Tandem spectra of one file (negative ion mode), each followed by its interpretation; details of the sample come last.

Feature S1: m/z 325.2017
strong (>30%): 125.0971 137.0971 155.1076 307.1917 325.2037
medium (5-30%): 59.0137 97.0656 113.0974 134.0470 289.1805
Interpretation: Ion formula C18H29O5-; adduct and structure open. Likely class: Fatty Acyls. Confidence 1.00. CE 27.5.
Peak assignments: m/z 325.2037 precursor; m/z 307.1917 C18H27O4-; m/z 289.1805 C18H25O3-; m/z 155.1076 C9H15O2-; m/z 137.0971 C9H13O-; m/z 125.0971 C8H13O-; m/z 113.0974 C7H13O-; m/z 97.0656 C6H9O-; m/z 59.0137 C2H3O2-

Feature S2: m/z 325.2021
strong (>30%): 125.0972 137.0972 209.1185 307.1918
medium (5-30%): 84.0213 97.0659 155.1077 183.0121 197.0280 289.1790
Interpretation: Ion formula C18H29O5-; adduct and structure open. Likely class: Fatty Acyls. Confidence 1.00. CE 27.5.
Peak assignments: m/z 307.1918 C18H27O4-; m/z 209.1185 C12H17O3-; m/z 155.1077 C9H15O2-; m/z 137.0972 C9H13O-; m/z 125.0972 C8H13O-; m/z 97.0659 C6H9O-

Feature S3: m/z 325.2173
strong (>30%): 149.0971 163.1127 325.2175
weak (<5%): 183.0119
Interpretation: Likely formula C22H30O2 ([M-H]-, ion C22H29O2-). Confidence 1.00. CE 27.5.
Ranked candidates for C22H30O2 [M-H]-: Cc1cc(Cc2cc(C)cc(C(C)(C)C)c2O)c(O)c(C(C)C)c1, p=19%; Cc1cc(Cc2cccc(C(C)(C)C)c2O)c(O)c(C(C)(C)C)c1, p=5%; Cc1cc(Cc2cc(C(C)(C)C)ccc2O)c(O)c(C(C)(C)C)c1, p=4%; Cc1cc(O)c(C(C)C)cc1Cc1cc(C(C)(C)C)c(O)cc1C, p=3%; Cc1cc(C(C)(C)C)cc(Cc2cc(C(C)(C)C)ccc2O)c1O (in silico), p=3%; other, p=66%
Peak assignments: m/z 325.2175 precursor; m/z 163.1127 C11H15O-; m/z 149.0971 C10H13O-

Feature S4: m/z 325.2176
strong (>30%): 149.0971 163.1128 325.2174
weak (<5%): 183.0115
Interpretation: Likely formula C22H30O2 ([M-H]-, ion C22H29O2-). Confidence 1.00. CE 27.5.
Ranked candidates for C22H30O2 [M-H]-: Cc1cc(Cc2cc(C)cc(C(C)(C)C)c2O)c(O)c(C(C)C)c1, p=19%; Cc1cc(Cc2cccc(C(C)(C)C)c2O)c(O)c(C(C)(C)C)c1, p=5%; Cc1cc(Cc2cc(C(C)(C)C)ccc2O)c(O)c(C(C)(C)C)c1, p=4%; Cc1cc(O)c(C(C)C)cc1Cc1cc(C(C)(C)C)c(O)cc1C, p=3%; Cc1cc(C(C)(C)C)cc(Cc2cc(C(C)(C)C)ccc2O)c1O (in silico), p=3%; other, p=66%
Peak assignments: m/z 325.2174 precursor; m/z 163.1128 C11H15O-; m/z 149.0971 C10H13O-

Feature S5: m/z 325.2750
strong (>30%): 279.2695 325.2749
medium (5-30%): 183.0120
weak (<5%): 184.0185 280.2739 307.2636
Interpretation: Ion formula C20H37O3-; adduct and structure open. Likely class: Fatty Acyls. Confidence 1.00. CE 27.5.
Peak assignments: m/z 325.2749 precursor; m/z 307.2636 C20H35O2-; m/z 279.2695 C19H35O-

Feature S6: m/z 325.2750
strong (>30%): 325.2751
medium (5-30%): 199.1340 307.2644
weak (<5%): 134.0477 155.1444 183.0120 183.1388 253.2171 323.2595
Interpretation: Ion formula C20H37O3-; adduct and structure open. Likely class: Fatty Acyls. Confidence 1.00. CE 27.5.
Peak assignments: m/z 325.2751 precursor; m/z 307.2644 C20H35O2-; m/z 253.2171 C16H29O2-; m/z 199.1340 C11H19O3-; m/z 183.1388 C11H19O2-; m/z 155.1444 C10H19O-

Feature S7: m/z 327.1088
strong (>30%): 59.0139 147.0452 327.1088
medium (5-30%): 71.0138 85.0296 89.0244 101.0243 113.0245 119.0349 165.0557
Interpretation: Likely formula C15H20O8 ([M-H]-, ion C15H19O8-). Confidence 1.00. CE 27.5.
Ranked candidates for C15H20O8 [M-H]-: O=C(O)C(Cc1ccccc1)OC1OC(CO)C(O)C(O)C1O (in silico), p=22%; other, p=78%
Peak assignments: m/z 327.1088 precursor; m/z 165.0557 C9H9O3-; m/z 147.0452 C9H7O2-; m/z 119.0349 C4H7O4-; m/z 113.0245 C5H5O3-; m/z 101.0243 C4H5O3-; m/z 89.0244 C3H5O3-; m/z 85.0296 C4H5O2-; m/z 71.0138 C3H3O2-; m/z 59.0139 C2H3O2-

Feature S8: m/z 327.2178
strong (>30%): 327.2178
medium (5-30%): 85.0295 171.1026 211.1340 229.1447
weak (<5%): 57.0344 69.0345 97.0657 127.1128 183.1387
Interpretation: Level 3: C18H32O5 | [M-H]- | FA 18:2;O3 or isomer. (fatty acid). CE 27.5.
Peak assignments: m/z 327.2178 precursor; m/z 229.1447 C12H21O4-; m/z 211.1340 C12H19O3-; m/z 183.1387 C11H19O2-; m/z 171.1026 C9H15O3-; m/z 127.1128 C8H15O-; m/z 97.0657 C6H9O-; m/z 85.0295 C4H5O2-

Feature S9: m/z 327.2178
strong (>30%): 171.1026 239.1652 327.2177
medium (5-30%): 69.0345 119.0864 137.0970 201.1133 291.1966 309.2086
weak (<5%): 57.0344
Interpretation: [M-H]- of C18H32O5. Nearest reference: FA 18:2;O3; the fit is partial. Only the carbons, unsaturation and extra oxygens of the chain are known. Belongs to fatty acid. CE 27.5.
Peak assignments: m/z 327.2177 precursor; m/z 291.1966 C18H27O3-; m/z 201.1133 C10H17O4-; m/z 171.1026 C9H15O3-; m/z 137.0970 C9H13O-; m/z 119.0864 C9H11-; m/z 69.0345 C4H5O-

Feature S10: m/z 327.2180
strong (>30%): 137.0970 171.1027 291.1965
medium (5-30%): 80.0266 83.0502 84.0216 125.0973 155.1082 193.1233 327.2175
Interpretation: Ion formula C18H31O5-; adduct and structure open. Likely class: Fatty Acyls. Confidence 1.00. CE 27.5.
Peak assignments: m/z 327.2175 precursor; m/z 291.1965 C18H27O3-; m/z 193.1233 C12H17O2-; m/z 171.1027 C9H15O3-; m/z 155.1082 C9H15O2-; m/z 137.0970 C9H13O-; m/z 125.0973 C8H13O-; m/z 83.0502 C5H7O-; m/z 80.0266 C5H4O-•

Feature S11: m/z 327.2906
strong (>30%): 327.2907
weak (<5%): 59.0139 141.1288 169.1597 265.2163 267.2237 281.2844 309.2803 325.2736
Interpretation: Ion formula C20H39O3-; adduct and structure open. Likely class: Fatty Acyls. Confidence 1.00. CE 27.5.
Peak assignments: m/z 327.2907 precursor; m/z 309.2803 C20H37O2-; m/z 281.2844 C19H37O-; m/z 265.2163 C17H29O2-; m/z 169.1597 C11H21O-; m/z 141.1288 C9H17O-; m/z 59.0139 C2H3O2-

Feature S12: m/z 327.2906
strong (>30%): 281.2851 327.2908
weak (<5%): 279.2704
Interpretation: Ion formula C20H39O3-; adduct and structure open. Confidence 1.00. CE 27.5.
Peak assignments: m/z 327.2908 precursor; m/z 281.2851 C19H37O-

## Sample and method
Species named by the depositors: Zea mays
Instrument: Q Exactive
Title: Reference metabolome of Zea mays, several tissues, redundant spectra removed
